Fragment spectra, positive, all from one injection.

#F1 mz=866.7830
95.0857 ... 0.124 (C7H11+)
109.1012 ... 0.095 (C8H13+)
239.2382 ... 0.114 (C16H31O+)
289.9827 ... 0.100
313.2747 ... 0.249 (C19H37O3+)
451.3814 ... 0.090
467.3755 ... 0.144
551.5049 ... 1.000 (C35H67O4+)
575.5054 ... 0.533
579.5336 ... 0.142 (C37H71O4+)
593.5150 ... 0.620 (C37H69O5+)
610.3242 ... 0.113
639.5544 ... 0.094 (C39H75O6+)
798.6705 ... 0.123
What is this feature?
Ion formula probably C53H104NO7+. Observed at 11.6 min. Energy setting: 35.

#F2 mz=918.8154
93.0698 ... 0.072 (C7H9+)
95.0855 ... 0.195 (C7H11+)
97.1011 ... 0.058 (C7H13+)
107.0855 ... 0.055 (C8H11+)
109.1012 ... 0.110 (C8H13+)
121.1012 ... 0.095
123.1170 ... 0.049 (C9H15+)
135.1169 ... 0.091
149.1326 ... 0.058 (C11H17+)
261.2216 ... 0.099 (C18H29O+)
277.2167 ... 0.057 (C18H29O2+)
279.2324 ... 0.145 (C18H31O2+)
339.2906 ... 0.090 (C21H39O3+)
341.3070 ... 0.051
493.3888 ... 0.057 (C30H53O5+)
599.5058 ... 0.084
601.5206 ... 0.264 (C39H69O4+)
603.5366 ... 0.329 (C39H71O4+)
605.5518 ... 1.000 (C39H73O4+)
617.5155 ... 0.857 (C39H69O5+)
619.5310 ... 0.659 (C39H71O5+)
645.5471 ... 0.065 (C41H73O5+)
Identity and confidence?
Ion C57H108NO7+, likely [M+NH4]+ of C57H104O7; structure open. Likely class: Glycerolipids. (p = 0.97). Observed at 11.6 min. Energy setting: 35.

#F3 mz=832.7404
93.0699 ... 0.052 (C7H9+)
95.0855 ... 0.170 (C7H11+)
97.1011 ... 0.079 (C7H13+)
107.0856 ... 0.033
109.1012 ... 0.092 (C8H13+)
111.1167 ... 0.029
121.1012 ... 0.104
123.1169 ... 0.053 (C9H15+)
133.0859 ... 0.029
135.1169 ... 0.086
149.1325 ... 0.035
237.2215 ... 0.048 (C16H29O+)
263.2376 ... 0.033
533.4581 ... 0.416 (C34H61O4+)
535.4735 ... 0.534 (C34H63O4+)
545.4573 ... 0.113 (C35H61O4+)
547.4735 ... 0.470 (C35H63O4+)
561.4891 ... 1.000 (C36H65O4+)
573.4894 ... 0.246 (C37H65O4+)
575.5047 ... 0.127 (C37H67O4+)
589.5204 ... 0.167 (C38H69O4+)
601.5209 ... 0.127 (C39H69O4+)
Identity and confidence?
Lipid: TG 49:3 (C52H94O6, [M+NH4]+). Observed at 11.7 min. Energy setting: 35.

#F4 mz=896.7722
93.0700 ... 0.027
95.0856 ... 0.074 (C7H11+)
107.0856 ... 0.022
109.1013 ... 0.041 (C8H13+)
121.1013 ... 0.022
123.1170 ... 0.024
245.2270 ... 0.020
263.2377 ... 0.050 (C18H31O+)
337.2747 ... 0.028
597.4897 ... 0.034
599.5052 ... 1.000 (C39H67O4+)
601.5209 ... 0.038
879.7453 ... 0.063 (C57H99O6+ (NH3 lost))
Which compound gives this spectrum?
[M+NH4]+ of TG 54:6, C57H98O6 (rule-based lipid annotation). Only the total of carbons and double bonds is known. Observed at 11.6 min. Energy setting: 35.

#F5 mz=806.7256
95.0856 ... 0.152 (C7H11+)
97.1012 ... 0.087 (C7H13+)
109.1013 ... 0.096 (C8H13+)
121.1013 ... 0.075
123.1172 ... 0.047 (C9H15+)
266.2845 ... 0.069 (C18H36N+)
267.2881 ... 0.100
284.2947 ... 0.062 (C18H38NO+)
285.2991 ... 0.121
507.4424 ... 0.525 (C32H59O4+)
519.4433 ... 0.111 (C33H59O4+)
522.5259 ... 0.085 (C34H68NO2+)
523.5297 ... 0.362
524.5325 ... 0.345 (C38H68+•)
535.4738 ... 1.000 (C34H63O4+)
541.5411 ... 0.074
542.5412 ... 0.078
547.4738 ... 0.483 (C35H63O4+)
563.5038 ... 0.280 (C36H67O4+)
575.5046 ... 0.260 (C37H67O4+)
603.5341 ... 0.073 (C39H71O4+)
788.7761 ... 0.133
What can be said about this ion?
[M+NH4]+ of TG 47:2, C50H92O6 (rule-based lipid annotation). Sum composition; the individual chains are not resolved. Observed at 11.6 min. Energy setting: 35.

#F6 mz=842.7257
89.0597 ... 0.078
93.0700 ... 0.039
95.0855 ... 0.124 (C7H11+)
107.0856 ... 0.038
109.1013 ... 0.059 (C8H13+)
121.1012 ... 0.075
123.1169 ... 0.054 (C9H15+)
133.0862 ... 0.063
135.1169 ... 0.051
237.2223 ... 0.060 (C16H29O+)
522.4636 ... 0.051
545.4579 ... 0.141 (C35H61O4+)
547.4738 ... 0.671 (C35H63O4+)
549.4904 ... 0.057
571.4716 ... 0.068 (C37H63O4+)
573.4895 ... 1.000 (C37H65O4+)
575.5045 ... 0.091 (C37H67O4+)
576.5102 ... 0.077
577.5120 ... 0.043
599.5057 ... 0.092 (C39H67O4+)
601.5206 ... 0.155 (C39H69O4+)
827.7145 ... 0.039
Which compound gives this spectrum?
Ion C53H96NO6+, likely [M+NH4]+ of C53H92O6; structure open. Likely class: Glycerolipids. (p = 0.98). Observed at 11.4 min. Energy setting: 35.

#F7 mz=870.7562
91.0543 ... 0.040
93.0700 ... 0.077 (C7H9+)
95.0856 ... 0.183 (C7H11+)
97.1012 ... 0.034
107.0856 ... 0.061 (C8H11+)
109.1014 ... 0.090 (C8H13+)
121.1013 ... 0.083
123.1169 ... 0.056 (C9H15+)
133.1014 ... 0.039
135.1170 ... 0.077
161.1327 ... 0.044 (C12H17+)
261.2219 ... 0.102 (C18H29O+)
263.2375 ... 0.059 (C18H31O+)
317.2477 ... 0.042 (C21H33O2+)
337.2748 ... 0.039
571.4739 ... 0.310 (C37H63O4+)
573.4895 ... 1.000 (C37H65O4+)
575.5048 ... 0.742 (C37H67O4+)
597.4893 ... 0.572 (C39H65O4+)
599.5051 ... 0.510 (C39H67O4+)
601.5208 ... 0.103 (C39H69O4+)
853.7306 ... 0.084 (C55H97O6+ (NH3 lost))
What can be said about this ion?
Level 3: TG 52:5 | C55H96O6 | [M+NH4]+. Sum composition; the individual chains are not resolved. Observed at 11.7 min. Energy setting: 35.

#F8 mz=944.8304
95.0856 ... 0.266 (C7H11+)
97.1013 ... 0.116 (C7H13+)
109.1012 ... 0.138 (C8H13+)
121.1013 ... 0.166
135.1171 ... 0.192
179.1433 ... 0.119 (C12H19O+)
263.2378 ... 0.120 (C18H31O+)
277.2171 ... 0.142 (C18H29O2+)
339.2903 ... 0.143 (C21H39O3+)
599.5049 ... 0.237 (C39H67O4+)
601.5201 ... 0.123 (C39H69O4+)
603.5364 ... 0.377 (C39H71O4+)
615.4985 ... 0.127 (C39H67O5+)
617.5154 ... 0.722 (C39H69O5+)
627.5355 ... 0.227 (C41H71O4+)
629.5519 ... 0.453 (C41H73O4+)
631.5684 ... 0.444 (C41H75O4+)
633.5824 ... 0.212 (C41H77O4+)
643.5316 ... 0.136 (C41H71O5+)
645.5469 ... 1.000 (C41H73O5+)
824.6839 ... 0.113
876.7141 ... 0.266
Identity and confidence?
Ion formula C59H110NO7+; adduct and structure open. Likely class: Glycerolipids. (p = 0.95). Observed at 11.6 min. Energy setting: 35.

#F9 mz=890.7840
93.0700 ... 0.115 (C7H9+)
95.0856 ... 0.264 (C7H11+)
97.1014 ... 0.089 (C7H13+)
107.0857 ... 0.104 (C8H11+)
109.1013 ... 0.201 (C8H13+)
121.1012 ... 0.126
123.1170 ... 0.084 (C9H15+)
135.1170 ... 0.144
149.1325 ... 0.079 (C11H17+)
261.2218 ... 0.100 (C18H29O+)
265.2522 ... 0.099 (C18H33O+)
313.2743 ... 0.122 (C19H37O3+)
334.2979 ... 0.090
339.2902 ... 0.196 (C21H39O3+)
573.4905 ... 0.083 (C37H65O4+)
575.5041 ... 0.705 (C37H67O4+)
577.5200 ... 1.000 (C37H69O4+)
591.4992 ... 0.634 (C37H67O5+)
601.5210 ... 0.138 (C39H69O4+)
603.5354 ... 0.663 (C39H71O4+)
617.5157 ... 0.426 (C39H69O5+)
855.7460 ... 0.222 (C55H99O6+ (H2O + NH3 lost))
Identity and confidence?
Ion formula C55H104NO7+; adduct and structure open. Likely class: Glycerolipids. (p = 1.00). Observed at 11.5 min. Energy setting: 35.

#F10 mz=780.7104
95.0856 ... 0.208 (C7H11+)
97.1012 ... 0.086 (C7H13+)
109.1012 ... 0.111 (C8H13+)
111.1170 ... 0.051 (C8H15+)
123.1170 ... 0.062 (C9H15+)
135.1169 ... 0.070
285.2986 ... 0.054
481.4269 ... 1.000 (C30H57O4+)
493.4273 ... 0.259 (C31H57O4+)
507.4423 ... 0.327 (C32H59O4+)
509.4581 ... 0.540 (C32H61O4+)
521.4582 ... 0.875 (C33H61O4+)
522.5274 ... 0.053
523.5288 ... 0.103
524.5331 ... 0.092
535.4739 ... 0.405 (C34H63O4+)
537.4882 ... 0.106 (C34H65O4+)
542.5452 ... 0.056
549.4890 ... 0.176 (C35H65O4+)
563.5047 ... 0.825 (C36H67O4+)
577.5204 ... 0.098 (C37H69O4+)
591.5371 ... 0.074 (C38H71O4+ (C10H23NO2 lost))
Which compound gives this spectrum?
triacylglycerol; TG 45:1; C48H90O6; [M+NH4]+. Sum composition; the individual chains are not resolved. Observed at 11.6 min. Energy setting: 35.

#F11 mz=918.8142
93.0699 ... 0.076 (C7H9+)
95.0855 ... 0.188 (C7H11+)
97.1011 ... 0.072 (C7H13+)
109.1012 ... 0.126 (C8H13+)
121.1012 ... 0.076
135.1169 ... 0.113
149.1327 ... 0.062 (C11H17+)
261.2216 ... 0.104 (C18H29O+)
265.2532 ... 0.096 (C18H33O+)
277.2163 ... 0.059 (C18H29O2+)
279.2325 ... 0.125 (C18H31O2+)
339.2904 ... 0.125 (C21H39O3+)
493.3903 ... 0.094 (C30H53O5+)
591.4968 ... 0.053 (C37H67O5+)
599.5052 ... 0.094
601.5208 ... 0.259 (C39H69O4+)
603.5366 ... 0.449 (C39H71O4+)
605.5519 ... 0.937 (C39H73O4+)
617.5156 ... 1.000 (C39H69O5+)
619.5311 ... 0.663 (C39H71O5+)
850.7022 ... 0.047
883.7767 ... 0.068 (C57H103O6+ (H2O + NH3 lost))
Identity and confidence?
Ion C57H108NO7+, likely [M+NH4]+ of C57H104O7; structure open. Likely class: Glycerolipids. (p = 0.96). Observed at 11.7 min. Energy setting: 35.

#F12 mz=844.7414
93.0700 ... 0.117 (C7H9+)
95.0856 ... 0.265 (C7H11+)
107.0856 ... 0.122 (C8H11+)
109.1013 ... 0.159 (C8H13+)
121.1013 ... 0.185
123.1171 ... 0.072 (C9H15+)
135.1171 ... 0.139
191.1800 ... 0.060 (C14H23+)
261.2219 ... 0.117 (C18H29O+)
263.2378 ... 0.059 (C18H31O+)
337.2748 ... 0.112 (C21H37O3+)
339.2909 ... 0.186 (C21H39O3+)
545.4583 ... 0.875 (C35H61O4+)
547.4739 ... 0.985 (C35H63O4+)
549.4896 ... 0.774 (C35H65O4+)
571.4739 ... 0.634 (C37H63O4+)
573.4896 ... 0.732 (C37H65O4+)
575.5053 ... 0.302 (C37H67O4+)
599.5056 ... 0.270 (C39H67O4+)
601.5211 ... 1.000 (C39H69O4+)
603.5370 ... 0.286 (C39H71O4+)
827.7146 ... 0.092 (C53H95O6+ (NH3 lost))
What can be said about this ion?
Level 3: TG 50:4 | C53H94O6 | [M+NH4]+. Observed at 11.7 min. Energy setting: 35.

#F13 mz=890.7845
93.0701 ... 0.088 (C7H9+)
95.0856 ... 0.187 (C7H11+)
107.0858 ... 0.065 (C8H11+)
109.1013 ... 0.092 (C8H13+)
121.1013 ... 0.106
135.1171 ... 0.056
243.2112 ... 0.104 (C18H27+)
261.2218 ... 0.141 (C18H29O+)
265.2531 ... 0.070 (C18H33O+)
279.2322 ... 0.058 (C18H31O2+)
283.2633 ... 0.064 (C18H35O2+)
339.2894 ... 0.071 (C21H39O3+)
434.8705 ... 0.052
573.4905 ... 0.064 (C37H65O4+)
575.5035 ... 0.181 (C37H67O4+)
577.5208 ... 1.000 (C37H69O4+)
591.5001 ... 0.359 (C37H67O5+)
599.5036 ... 0.094
601.5208 ... 0.086 (C39H69O4+)
603.5377 ... 0.142 (C39H71O4+)
605.5466 ... 0.067
617.5156 ... 0.519 (C39H69O5+)
Annotation?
Ion C55H104NO7+, likely [M+NH4]+ of C55H100O7; structure open. Likely class: Glycerolipids. (p = 0.96). Observed at 11.6 min. Energy setting: 35.

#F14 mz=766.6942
85.1012 ... 0.048 (C6H13+)
95.0855 ... 0.162 (C7H11+)
97.1013 ... 0.042 (C7H13+)
107.0857 ... 0.027
109.1012 ... 0.111 (C8H13+)
121.1012 ... 0.062
123.1169 ... 0.053 (C9H15+)
135.1170 ... 0.037
239.2375 ... 0.025
285.2430 ... 0.065 (C17H33O3+)
313.2743 ... 0.077 (C19H37O3+)
465.3954 ... 0.225 (C29H53O4+)
467.3752 ... 0.043 (C28H51O5+)
467.4109 ... 0.479 (C29H55O4+)
493.4268 ... 1.000 (C31H57O4+)
495.4425 ... 0.280 (C31H59O4+)
521.4579 ... 0.484 (C33H61O4+)
523.4735 ... 0.523 (C33H63O4+)
549.4891 ... 0.345 (C35H65O4+)
551.5046 ... 0.300 (C35H67O4+)
577.5200 ... 0.222 (C37H69O4+ (C10H23NO2 lost))
605.5515 ... 0.108 (C39H73O4+ (C8H19NO2 lost))
Which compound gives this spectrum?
triacylglycerol; TG 44:1; C47H88O6; [M+NH4]+. Only the total of carbons and double bonds is known. Observed at 11.6 min. Energy setting: 35.

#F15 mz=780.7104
85.1012 ... 0.057 (C6H13+)
95.0856 ... 0.252 (C7H11+)
97.1013 ... 0.077 (C7H13+)
109.1013 ... 0.141 (C8H13+)
111.1170 ... 0.042 (C8H15+)
121.1014 ... 0.068
123.1170 ... 0.065 (C9H15+)
135.1171 ... 0.076
265.2534 ... 0.042 (C18H33O+)
481.4273 ... 0.775 (C30H57O4+)
493.4275 ... 0.104 (C31H57O4+)
495.4430 ... 0.320 (C31H59O4+)
507.4427 ... 0.678 (C32H59O4+)
509.4583 ... 0.567 (C32H61O4+)
521.4584 ... 1.000 (C33H61O4+)
523.4738 ... 0.059 (C33H63O4+)
535.4739 ... 0.839 (C34H63O4+)
537.4899 ... 0.114 (C34H65O4+)
549.4896 ... 0.275 (C35H65O4+)
563.5052 ... 0.700 (C36H67O4+)
577.5212 ... 0.140 (C37H69O4+)
591.5375 ... 0.042 (C38H71O4+ (C10H23NO2 lost))
What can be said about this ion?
Lipid: TG 45:1 (C48H90O6, [M+NH4]+). Only the total of carbons and double bonds is known. Observed at 11.7 min. Energy setting: 35.

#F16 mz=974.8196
109.1013 ... 0.437 (C8H13+)
113.8876 ... 0.279
122.0815 ... 0.672
151.1114 ... 0.374 (C10H15O+)
196.0087 ... 0.357
275.2012 ... 0.702 (C18H27O2+)
297.1306 ... 0.432
339.2889 ... 0.688 (C21H39O3+)
343.9594 ... 0.500
452.8365 ... 0.470
575.5068 ... 0.795 (C40H65NO+•)
577.5200 ... 1.000 (C37H69O4+)
578.4691 ... 0.452 (C39H62O3+•)
601.5207 ... 0.550 (C39H69O4+)
603.5395 ... 0.695 (C42H69NO+•)
613.4844 ... 0.888 (C39H65O5+)
647.7518 ... 0.430
657.5847 ... 0.549
835.4901 ... 0.551
Identity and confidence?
Ion formula C63H108NO6+; adduct and structure open. Likely class: Glycerolipids. (p = 0.95). Observed at 11.7 min. Energy setting: 35.

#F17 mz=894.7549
93.0698 ... 0.063 (C7H9+)
95.0855 ... 0.149 (C7H11+)
105.0699 ... 0.057 (C8H9+)
109.1012 ... 0.094 (C8H13+)
121.1012 ... 0.083
131.0856 ... 0.066 (C10H11+)
135.1170 ... 0.053
293.2266 ... 0.052 (C22H29+)
311.2372 ... 0.053 (C22H31O+)
313.2742 ... 0.064 (C19H37O3+)
547.4732 ... 0.049 (C35H63O4+)
549.4891 ... 1.000 (C35H65O4+)
573.4899 ... 0.049 (C37H65O4+)
575.5046 ... 0.120 (C37H67O4+)
578.5235 ... 0.075
579.5312 ... 0.121
595.4738 ... 0.071 (C39H63O4+)
620.5349 ... 0.054
621.4890 ... 0.208 (C41H65O4+)
621.5409 ... 0.073
623.5049 ... 0.162 (C41H67O4+)
649.5225 ... 0.080 (C43H69O4+)
Identity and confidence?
Ion C57H100NO6+, likely [M+NH4]+ of C57H96O6; structure open. Likely class: Glycerolipids. (p = 0.95). Observed at 11.6 min. Energy setting: 35.

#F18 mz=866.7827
93.0700 ... 0.025
95.0856 ... 0.122 (C7H11+)
97.1013 ... 0.037
109.1013 ... 0.088 (C8H13+)
121.1014 ... 0.023
123.1170 ... 0.042 (C9H15+)
137.1328 ... 0.022
239.2378 ... 0.030
245.2269 ... 0.036
263.2378 ... 0.049 (C18H31O+)
313.2747 ... 0.136 (C19H37O3+)
451.3802 ... 0.099 (C28H51O4+)
467.3750 ... 0.143 (C28H51O5+)
547.4740 ... 0.046
551.5052 ... 1.000 (C35H67O4+)
565.4850 ... 0.051 (C35H65O5+)
575.5051 ... 0.515
579.5352 ... 0.067 (C37H71O4+)
593.5157 ... 0.529 (C37H69O5+)
603.5353 ... 0.021
798.6704 ... 0.052
849.7566 ... 0.020
Annotation?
Ion formula probably C53H104NO7+. Observed at 11.5 min. Energy setting: 35.

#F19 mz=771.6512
95.0857 ... 0.009 (C7H11+)
109.1017 ... 0.007 (C8H13+)
441.1405 ... 0.006
467.4124 ... 0.018
489.3932 ... 0.010
491.3445 ... 0.007
493.4269 ... 0.018 (C31H57O4+)
515.4082 ... 0.019 (C31H56NaO4+)
517.4240 ... 0.008
521.4555 ... 0.008
543.4407 ... 0.016 (C33H60NaO4+)
571.4708 ... 0.019 (C35H64NaO4+)
577.5203 ... 0.013 (C37H69O4+ (C10H19NaO2 lost))
599.5029 ... 0.009 (C37H68NaO4+ (C10H20O2 lost))
771.6497 ... 1.000 (precursor)
Identity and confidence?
Ion C47H88NaO6+, likely [M+Na]+ of C47H88O6; structure open. Likely class: Glycerolipids. (p = 0.94). Observed at 11.5 min. Energy setting: 35.

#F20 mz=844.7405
93.0699 ... 0.072 (C7H9+)
95.0856 ... 0.200 (C7H11+)
97.1012 ... 0.052 (C7H13+)
107.0856 ... 0.056 (C8H11+)
109.1012 ... 0.118 (C8H13+)
121.1013 ... 0.138
123.1170 ... 0.068 (C9H15+)
135.1169 ... 0.112
149.1325 ... 0.057 (C11H17+)
261.2217 ... 0.080 (C18H29O+)
263.2375 ... 0.059 (C18H31O+)
337.2747 ... 0.056 (C21H37O3+)
339.2903 ... 0.051 (C21H39O3+)
545.4586 ... 0.427 (C35H61O4+)
547.4737 ... 1.000 (C35H63O4+)
549.4896 ... 0.578 (C35H65O4+)
571.4738 ... 0.397 (C37H63O4+)
573.4897 ... 0.684 (C37H65O4+)
575.5049 ... 0.145 (C37H67O4+)
599.5054 ... 0.422 (C39H67O4+)
601.5209 ... 0.345 (C39H69O4+)
827.7138 ... 0.050 (C53H95O6+ (NH3 lost))
What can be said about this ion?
Level 3: TG 50:4 | C53H94O6 | [M+NH4]+. Observed at 11.6 min. Energy setting: 35.

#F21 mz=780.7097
85.1013 ... 0.058 (C6H13+)
95.0856 ... 0.299 (C7H11+)
97.1013 ... 0.076 (C7H13+)
109.1013 ... 0.169 (C8H13+)
111.1169 ... 0.040 (C8H15+)
123.1171 ... 0.108 (C9H15+)
135.1171 ... 0.066
183.1748 ... 0.046 (C12H23O+)
265.2538 ... 0.045 (C18H33O+)
481.4271 ... 1.000 (C30H57O4+)
493.4271 ... 0.453 (C31H57O4+)
507.4426 ... 0.465 (C32H59O4+)
509.4581 ... 0.536 (C32H61O4+)
521.4583 ... 0.822 (C33H61O4+)
524.5341 ... 0.059
535.4739 ... 0.428 (C34H63O4+)
537.4898 ... 0.206 (C34H65O4+)
549.4897 ... 0.302 (C35H65O4+)
549.5341 ... 0.043
563.5054 ... 0.872 (C36H67O4+)
577.5203 ... 0.116 (C37H69O4+)
591.5361 ... 0.232 (C38H71O4+ (C10H23NO2 lost))
What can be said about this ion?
Lipid: TG 45:1 (C48H90O6, [M+NH4]+). Observed at 11.6 min. Energy setting: 35.

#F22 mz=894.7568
93.0700 ... 0.076 (C7H9+)
95.0856 ... 0.169 (C7H11+)
107.0857 ... 0.067 (C8H11+)
109.1014 ... 0.119 (C8H13+)
121.1014 ... 0.069
129.0701 ... 0.059 (C10H9+)
135.1172 ... 0.079
145.1017 ... 0.056 (C11H13+)
311.2374 ... 0.126 (C22H31O+)
311.2577 ... 0.059 (C19H35O3+)
549.4896 ... 1.000 (C35H65O4+)
577.5177 ... 0.075 (C37H69O4+)
578.5228 ... 0.096
579.5313 ... 0.167
580.5394 ... 0.077
581.5464 ... 0.105
593.5092 ... 0.079
595.4760 ... 0.072
605.5465 ... 0.070
621.4884 ... 0.169 (C41H65O4+)
621.5428 ... 0.080
623.5055 ... 0.217 (C41H67O4+)
What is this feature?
Ion C57H100NO6+, likely [M+NH4]+ of C57H96O6; structure open. Likely class: Glycerolipids. (p = 0.95). Observed at 11.7 min. Energy setting: 35.

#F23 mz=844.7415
93.0698 ... 0.044 (C7H9+)
95.0854 ... 0.114 (C7H11+)
97.1011 ... 0.034
107.0855 ... 0.031
109.1011 ... 0.065 (C8H13+)
121.1011 ... 0.074
123.1168 ... 0.045 (C9H15+)
135.1169 ... 0.063
137.1325 ... 0.026
149.1325 ... 0.026
219.2111 ... 0.024
237.2216 ... 0.040 (C16H29O+)
263.2374 ... 0.037
311.2588 ... 0.032
545.4579 ... 0.190 (C35H61O4+)
547.4736 ... 0.728 (C35H63O4+)
573.4891 ... 1.000 (C37H65O4+)
601.5206 ... 0.168 (C39H69O4+)
827.7148 ... 0.036
What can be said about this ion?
triacylglycerol; TG 50:4; C53H94O6; [M+NH4]+. Sum composition; the individual chains are not resolved. Observed at 11.5 min. Energy setting: 35.

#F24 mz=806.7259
93.0699 ... 0.060 (C7H9+)
95.0856 ... 0.225 (C7H11+)
97.1012 ... 0.094 (C7H13+)
109.1012 ... 0.145 (C8H13+)
121.1013 ... 0.108
123.1169 ... 0.071 (C9H15+)
135.1170 ... 0.104
149.1325 ... 0.044 (C11H17+)
237.2218 ... 0.064 (C16H29O+)
507.4424 ... 0.750 (C32H59O4+)
509.4576 ... 0.176 (C32H61O4+)
519.4420 ... 0.093 (C33H59O4+)
521.4581 ... 0.580 (C33H61O4+)
533.4584 ... 0.221 (C34H61O4+)
535.4736 ... 1.000 (C34H63O4+)
547.4737 ... 0.530 (C35H63O4+)
549.4888 ... 0.099 (C35H65O4+)
561.4893 ... 0.347 (C36H65O4+)
563.5045 ... 0.217 (C36H67O4+)
575.5050 ... 0.158 (C37H67O4+)
589.5209 ... 0.283 (C38H69O4+)
603.5357 ... 0.060 (C39H71O4+)
Annotation?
Level 3: TG 47:2 | C50H92O6 | [M+NH4]+. Observed at 11.7 min. Energy setting: 35.

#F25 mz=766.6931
85.1013 ... 0.037
95.0856 ... 0.131 (C7H11+)
109.1013 ... 0.134 (C8H13+)
121.1013 ... 0.070
123.1169 ... 0.049 (C9H15+)
135.1171 ... 0.047
163.1485 ... 0.032
211.2064 ... 0.033
239.2379 ... 0.037
285.2431 ... 0.105 (C17H33O3+)
313.2747 ... 0.188 (C19H37O3+)
465.3958 ... 0.097 (C29H53O4+)
467.3744 ... 0.070 (C28H51O5+)
467.4116 ... 0.121 (C29H55O4+)
493.3900 ... 0.083
493.4273 ... 0.831 (C31H57O4+)
495.4430 ... 0.107 (C31H59O4+)
521.4584 ... 0.401 (C33H61O4+)
523.4741 ... 1.000 (C33H63O4+)
549.4901 ... 0.109 (C35H65O4+)
551.5051 ... 0.546 (C35H67O4+)
577.5208 ... 0.086 (C37H69O4+ (C10H23NO2 lost))
Best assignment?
triacylglycerol; TG 44:1; C47H88O6; [M+NH4]+. Only the total of carbons and double bonds is known. Observed at 11.6 min. Energy setting: 35.

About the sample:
Organism or sample type: Homo sapiens
MS platform: Obitrap ID-X Tribrid
Method: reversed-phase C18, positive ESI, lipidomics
Clinical group: deceased body donor
Material: tibial bone
Time: 2-10 days (fresh, pre-placement)
Decomposition stage: Fresh
Study: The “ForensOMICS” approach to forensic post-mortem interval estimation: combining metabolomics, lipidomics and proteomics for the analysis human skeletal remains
